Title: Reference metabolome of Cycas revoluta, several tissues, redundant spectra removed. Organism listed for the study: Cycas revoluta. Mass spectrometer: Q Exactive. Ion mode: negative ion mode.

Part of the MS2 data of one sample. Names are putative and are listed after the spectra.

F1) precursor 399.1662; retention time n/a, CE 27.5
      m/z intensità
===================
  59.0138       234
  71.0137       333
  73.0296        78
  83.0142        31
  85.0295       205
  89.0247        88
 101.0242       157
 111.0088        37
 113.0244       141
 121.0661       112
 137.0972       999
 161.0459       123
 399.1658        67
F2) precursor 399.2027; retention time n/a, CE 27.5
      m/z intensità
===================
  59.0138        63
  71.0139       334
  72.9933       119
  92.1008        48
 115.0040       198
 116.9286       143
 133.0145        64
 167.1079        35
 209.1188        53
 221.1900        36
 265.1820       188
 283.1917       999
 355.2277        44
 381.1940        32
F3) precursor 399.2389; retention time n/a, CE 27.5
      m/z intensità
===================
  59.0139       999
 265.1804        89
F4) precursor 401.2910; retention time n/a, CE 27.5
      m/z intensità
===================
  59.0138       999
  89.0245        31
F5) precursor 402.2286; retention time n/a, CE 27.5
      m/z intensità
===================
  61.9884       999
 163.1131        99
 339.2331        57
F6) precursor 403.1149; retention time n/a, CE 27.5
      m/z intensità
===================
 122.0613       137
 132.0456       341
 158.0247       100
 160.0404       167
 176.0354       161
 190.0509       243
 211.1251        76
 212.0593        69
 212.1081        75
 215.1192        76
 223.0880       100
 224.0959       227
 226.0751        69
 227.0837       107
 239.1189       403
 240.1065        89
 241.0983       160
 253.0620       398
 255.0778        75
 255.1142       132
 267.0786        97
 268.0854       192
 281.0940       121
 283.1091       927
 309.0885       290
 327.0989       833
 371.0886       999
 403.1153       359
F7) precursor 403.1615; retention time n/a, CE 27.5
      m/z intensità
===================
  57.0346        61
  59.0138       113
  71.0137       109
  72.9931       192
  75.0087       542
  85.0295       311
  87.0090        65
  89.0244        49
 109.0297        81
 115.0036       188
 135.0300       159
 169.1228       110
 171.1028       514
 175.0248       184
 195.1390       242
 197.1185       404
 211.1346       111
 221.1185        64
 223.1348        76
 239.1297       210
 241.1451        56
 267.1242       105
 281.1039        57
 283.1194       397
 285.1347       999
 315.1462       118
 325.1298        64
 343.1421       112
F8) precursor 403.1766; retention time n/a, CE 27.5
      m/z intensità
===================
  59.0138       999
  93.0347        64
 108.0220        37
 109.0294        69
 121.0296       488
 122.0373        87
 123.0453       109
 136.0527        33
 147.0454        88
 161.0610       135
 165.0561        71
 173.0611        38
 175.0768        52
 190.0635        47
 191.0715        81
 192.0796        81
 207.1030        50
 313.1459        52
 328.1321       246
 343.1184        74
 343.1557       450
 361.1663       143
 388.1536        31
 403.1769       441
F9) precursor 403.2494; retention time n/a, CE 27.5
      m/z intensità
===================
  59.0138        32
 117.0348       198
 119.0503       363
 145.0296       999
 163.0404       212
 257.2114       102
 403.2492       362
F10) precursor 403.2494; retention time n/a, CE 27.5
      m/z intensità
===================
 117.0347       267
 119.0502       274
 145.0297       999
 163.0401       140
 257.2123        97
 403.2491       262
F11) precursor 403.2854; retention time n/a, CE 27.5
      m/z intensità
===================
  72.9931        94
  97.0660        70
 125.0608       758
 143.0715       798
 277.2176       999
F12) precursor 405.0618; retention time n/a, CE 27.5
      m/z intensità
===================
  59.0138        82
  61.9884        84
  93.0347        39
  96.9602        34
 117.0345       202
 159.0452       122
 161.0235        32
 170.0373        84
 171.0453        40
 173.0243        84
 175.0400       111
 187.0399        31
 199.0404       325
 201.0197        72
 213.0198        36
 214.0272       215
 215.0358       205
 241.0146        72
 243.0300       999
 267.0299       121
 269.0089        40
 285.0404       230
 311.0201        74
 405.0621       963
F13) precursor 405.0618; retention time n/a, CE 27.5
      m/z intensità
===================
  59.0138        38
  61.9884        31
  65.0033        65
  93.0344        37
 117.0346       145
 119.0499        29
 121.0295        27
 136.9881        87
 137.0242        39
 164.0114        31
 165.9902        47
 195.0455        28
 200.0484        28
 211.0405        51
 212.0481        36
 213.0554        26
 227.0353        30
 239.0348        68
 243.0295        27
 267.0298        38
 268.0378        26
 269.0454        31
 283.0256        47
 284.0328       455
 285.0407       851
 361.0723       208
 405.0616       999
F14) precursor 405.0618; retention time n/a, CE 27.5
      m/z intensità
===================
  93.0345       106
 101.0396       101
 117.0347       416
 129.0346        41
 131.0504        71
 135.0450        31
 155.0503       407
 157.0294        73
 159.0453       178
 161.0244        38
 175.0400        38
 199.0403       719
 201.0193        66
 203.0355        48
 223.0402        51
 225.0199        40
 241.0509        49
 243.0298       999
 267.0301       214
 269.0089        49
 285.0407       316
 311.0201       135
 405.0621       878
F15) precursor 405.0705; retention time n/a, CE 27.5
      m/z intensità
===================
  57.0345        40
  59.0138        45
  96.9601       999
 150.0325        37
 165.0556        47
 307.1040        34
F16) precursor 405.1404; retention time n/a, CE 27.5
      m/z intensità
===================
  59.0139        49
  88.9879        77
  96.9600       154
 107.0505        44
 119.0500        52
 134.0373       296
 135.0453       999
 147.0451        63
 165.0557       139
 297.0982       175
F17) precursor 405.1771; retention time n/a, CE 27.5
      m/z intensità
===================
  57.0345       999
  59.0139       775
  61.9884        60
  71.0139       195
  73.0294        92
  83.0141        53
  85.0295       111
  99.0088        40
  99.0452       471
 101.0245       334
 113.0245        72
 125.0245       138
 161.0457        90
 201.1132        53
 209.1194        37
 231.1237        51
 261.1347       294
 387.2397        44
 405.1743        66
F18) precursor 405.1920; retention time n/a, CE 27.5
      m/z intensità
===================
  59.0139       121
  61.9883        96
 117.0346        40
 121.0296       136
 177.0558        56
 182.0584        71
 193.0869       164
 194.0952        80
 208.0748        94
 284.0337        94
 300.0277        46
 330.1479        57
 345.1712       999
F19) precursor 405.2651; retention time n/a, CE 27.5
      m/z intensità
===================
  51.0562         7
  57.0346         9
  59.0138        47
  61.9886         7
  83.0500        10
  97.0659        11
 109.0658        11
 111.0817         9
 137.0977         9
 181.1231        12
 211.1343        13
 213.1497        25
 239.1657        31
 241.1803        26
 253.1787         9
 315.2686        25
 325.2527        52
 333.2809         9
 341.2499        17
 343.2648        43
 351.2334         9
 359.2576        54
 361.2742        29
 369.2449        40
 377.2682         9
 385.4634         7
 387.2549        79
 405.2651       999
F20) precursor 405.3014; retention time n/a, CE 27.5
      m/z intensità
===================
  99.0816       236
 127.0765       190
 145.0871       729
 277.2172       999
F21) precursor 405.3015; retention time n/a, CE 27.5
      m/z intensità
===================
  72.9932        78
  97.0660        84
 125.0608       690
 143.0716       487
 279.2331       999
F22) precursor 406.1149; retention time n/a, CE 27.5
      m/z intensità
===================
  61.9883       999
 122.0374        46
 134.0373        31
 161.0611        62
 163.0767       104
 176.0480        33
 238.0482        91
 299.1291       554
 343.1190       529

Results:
F1 (399.1662): C19H27O9-; most likely C19H28O9 as [M-H]-. No structure assigned.
Fragment ions: 59.0138 C2H3O2-; 71.0137 C3H3O2-; 73.0296 C3H5O2-; 85.0295 C4H5O2-; 89.0247 C3H5O3-; 101.0242 C4H5O3-; 113.0244 C5H5O3-; 121.0661 C8H9O-; 137.0972 C9H13O-; 161.0459 C6H9O5-; 399.1658 C19H27O9- (precursor)
F2 (399.2027): C20H31O8-; most likely C20H32O8 as [M-H]-. No structure assigned.
Fragment ions: 59.0138 C2H3O2-; 71.0139 C3H3O2-; 72.9933 C2HO3-; 115.0040 C4H3O4-; 133.0145 C4H5O5-; 209.1188 C12H17O3-; 265.1820 C16H25O3-; 283.1917 C16H27O4-
F3 (399.2389): The ion is C21H35O7-.
Fragment ions: 59.0139 C2H3O2-; 265.1804 C16H25O3-
F4 (401.2910): The ion is C22H41O6-.
Fragment ions: 59.0138 C2H3O2-
F5 (402.2286): The ion is best explained as C23H32NO5-.
Fragment ions: 163.1131 C11H15O-
F6 (403.1149): C19H19N2O8-; most likely C19H20N2O8 as [M-H]-. No structure assigned.
Fragment ions: 122.0613 C7H8NO-; 132.0456 C8H6NO-; 160.0404 C9H6NO2-; 176.0354 C9H6NO3-; 190.0509 C10H8NO3-; 211.1251 C14H15N2-; 212.1081 C14H14NO-; 215.1192 C13H15N2O-; 223.0880 C14H11N2O-; 224.0959 C14H12N2O-•; 227.0837 C13H11N2O2-; 239.1189 C15H15N2O-; 241.0983 C14H13N2O2-; 253.0620 C14H9N2O3-; 255.0778 C14H11N2O3-; 255.1142 C15H15N2O2-; 267.0786 C15H11N2O3-; 268.0854 C15H12N2O3-•; 281.0940 C16H13N2O3-; 283.1091 C16H15N2O3-; 309.0885 C17H13N2O4- loss of C2H6O4; 327.0989 C17H15N2O5- loss of C2H4O3; 371.0886 C18H15N2O7- loss of CH4O; 403.1153 C19H19N2O8- (precursor)
F7 (403.1615): The ion is C18H27O10-.
Fragment ions: 57.0346 C3H5O-; 59.0138 C2H3O2-; 71.0137 C3H3O2-; 72.9931 C2HO3-; 75.0087 C2H3O3-; 85.0295 C4H5O2-; 87.0090 C3H3O3-; 89.0244 C3H5O3-; 109.0297 C6H5O2-; 115.0036 C4H3O4-; 135.0300 C4H7O5-; 169.1228 C10H17O2-; 171.1028 C9H15O3-; 175.0248 C6H7O6-; 195.1390 C12H19O2-; 197.1185 C11H17O3-; 211.1346 C12H19O3-; 221.1185 C13H17O3-; 223.1348 C13H19O3-; 239.1297 C13H19O4-; 241.1451 C13H21O4-; 267.1242 C14H19O5-; 281.1039 C14H17O6-; 283.1194 C14H19O6-; 285.1347 C14H21O6-; 315.1462 C15H23O7- loss of C3H4O3; 325.1298 C16H21O7- loss of C2H6O3
F8 (403.1766): The ion is C22H27O7-.
Fragment ions: 59.0138 C2H3O2-; 93.0347 C6H5O-; 109.0294 C6H5O2-; 121.0296 C7H5O2-; 123.0453 C7H7O2-; 147.0454 C9H7O2-; 161.0610 C10H9O2-; 165.0561 C9H9O3-; 175.0768 C11H11O2-; 191.0715 C11H11O3-; 207.1030 C12H15O3-; 313.1459 C19H21O4- loss of C3H6O3; 328.1321 C19H20O5-•; 343.1184 C19H19O6- loss of C3H8O; 343.1557 C20H23O5- loss of C2H4O2; 361.1663 C20H25O6- loss of C2H2O; 403.1769 C22H27O7- (precursor)
F9 (403.2494): C24H35O5-; most likely C24H36O5 as [M-H]-. No structure assigned.
Possible structures for C24H36O5 [M-H]- (probability): O=C(O)CCCCCCCCCCCCCCOC(=O)C=Cc1ccc(O)cc1 (in silico): 16%; something else: 84%
Fragment ions: 117.0348 C8H5O-; 119.0503 C8H7O-; 145.0296 C9H5O2-; 163.0404 C9H7O3-; 257.2114 C15H29O3-; 403.2492 C24H35O5- (precursor)
F10 (403.2494): C24H35O5-; most likely C24H36O5 as [M-H]-. No structure assigned.
Possible structures for C24H36O5 [M-H]- (probability): O=C(O)CCCCCCCCCCCCCCOC(=O)C=Cc1ccc(O)cc1 (in silico): 16%; something else: 84%
Fragment ions: 117.0347 C8H5O-; 119.0502 C8H7O-; 145.0297 C9H5O2-; 163.0401 C9H7O3-; 257.2123 C15H29O3-; 403.2491 C24H35O5- (precursor)
F11 (403.2854): The ion is C25H39O4-.
Fragment ions: 72.9931 C2HO3-; 97.0660 C6H9O-; 125.0608 C7H9O2-; 143.0715 C7H11O3-; 277.2176 C18H29O2-
F12 (405.0618): C22H13O8-; most likely C22H14O8 as [M-H]-. No structure assigned.
Fragment ions: 59.0138 C2H3O2-; 117.0345 C8H5O-; 159.0452 C10H7O2-; 171.0453 C11H7O2-; 175.0400 C10H7O3-; 199.0404 C12H7O3-; 215.0358 C12H7O4-; 243.0300 C13H7O5-; 285.0404 C15H9O6-; 405.0621 C22H13O8- (precursor)
F13 (405.0618): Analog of 3',4'-Dihydroxyflavone (O=c1cc(-c2ccc(O)c(O)c2)oc2ccccc12); mass difference +152.0110, +C7H4O4. Ion C22H13O8-, neutral C22H14O8. The scaffold is a hypothesis.
Fragment ions: 65.0033 C4HO-; 117.0346 C8H5O-; 211.0405 C13H7O3-; 269.0454 C15H9O5-; 284.0328 C15H8O6-•; 285.0407 C15H9O6-; 361.0723 C21H13O6- loss of CO2; 405.0616 C22H13O8- (precursor)
F14 (405.0618): C22H13O8-; most likely C22H14O8 as [M-H]-. No structure assigned.
Fragment ions: 93.0345 C6H5O-; 101.0396 C8H5-; 117.0347 C8H5O-; 129.0346 C9H5O-; 155.0503 C11H7O-; 159.0453 C10H7O2-; 199.0403 C12H7O3-; 203.0355 C11H7O4-; 241.0509 C14H9O4-; 243.0298 C13H7O5-; 285.0407 C15H9O6-; 405.0621 C22H13O8- (precursor)
F15 (405.0705): The ion is C12H21O13S-. Likely class: Organooxygen compounds.
Fragment ions: 57.0345 C3H5O-; 59.0138 C2H3O2-; 96.9601 HO4S-; 165.0556 C9H9O3-
F16 (405.1404): The ion is C17H25O11-.
Fragment ions: 59.0139 C2H3O2-; 88.9879 C2HO4-; 107.0505 C7H7O-; 119.0500 C8H7O-; 134.0373 C8H6O2-•; 135.0453 C8H7O2-; 147.0451 C9H7O2-; 165.0557 C9H9O3-; 297.0982 C14H17O7-
F17 (405.1771): The ion is C18H29O10-.
Fragment ions: 57.0345 C3H5O-; 59.0139 C2H3O2-; 71.0139 C3H3O2-; 73.0294 C3H5O2-; 83.0141 C4H3O2-; 85.0295 C4H5O2-; 99.0088 C4H3O3-; 99.0452 C5H7O2-; 101.0245 C4H5O3-; 113.0245 C5H5O3-; 125.0245 C6H5O3-; 161.0457 C6H9O5-; 201.1132 C10H17O4-; 231.1237 C11H19O5-; 261.1347 C12H21O6-; 405.1743 C18H29O10- (precursor)
F18 (405.1920): The ion is C22H29O7-.
Fragment ions: 59.0139 C2H3O2-; 117.0346 C8H5O-; 121.0296 C7H5O2-; 177.0558 C10H9O3-; 193.0869 C11H13O3-; 345.1712 C20H25O5- loss of C2H4O2
F19 (405.2651): The ion is C24H37O5-.
Fragment ions: 57.0346 C3H5O-; 59.0138 C2H3O2-; 83.0500 C5H7O-; 97.0659 C6H9O-; 109.0658 C7H9O-; 111.0817 C7H11O-; 137.0977 C9H13O-; 181.1231 C11H17O2-; 211.1343 C12H19O3-; 213.1497 C12H21O3-; 239.1657 C14H23O3-; 241.1803 C14H25O3-; 315.2686 C22H35O- loss of C2H2O4; 325.2527 C23H33O- loss of CH4O4; 333.2809 C22H37O2- loss of C2O3; 341.2499 C23H33O2- loss of CH2O2 + H2O; 343.2648 C23H35O2- loss of CH2O3; 351.2334 C24H31O2- loss of 3 H2O; 361.2742 C23H37O3- loss of CO2; 369.2449 C24H33O3- loss of 2 H2O; 387.2549 C24H35O4- loss of H2O; 405.2651 C24H37O5- (precursor)
F20 (405.3014): C25H41O4-; most likely C25H42O4 as [M-H]-. No structure assigned. Likely class: Fatty Acyls.
Possible structures for C25H42O4 [M-H]- (probability): 5-[(9Z,12Z,15Z)-octadeca-9,12,15-trienoyl]oxyheptanoic acid, CCC=CCC=CCC=CCCCCCCCC(=O)OC(CC)CCCC(=O)O: 9%; CCC=CCC=CCC=CCCCCCCCC(=O)OC(CCCCC)C(=O)O (in silico): 8%; CCC=CCC=CCC=CCCCCCCCC(=O)OCCCCCCC(=O)O (in silico): 4%; something else: 79%
Fragment ions: 99.0816 C6H11O-; 127.0765 C7H11O2-; 145.0871 C7H13O3-; 277.2172 C18H29O2-
F21 (405.3015): The ion is C25H41O4-. Likely class: Fatty Acyls.
Fragment ions: 72.9932 C2HO3-; 97.0660 C6H9O-; 125.0608 C7H9O2-; 143.0716 C7H11O3-; 279.2331 C18H31O2-
F22 (406.1149): Precursor ion composition C19H20NO9-; no structure assigned.
Fragment ions: 161.0611 C10H9O2-; 163.0767 C10H11O2-; 299.1291 C18H19O4-
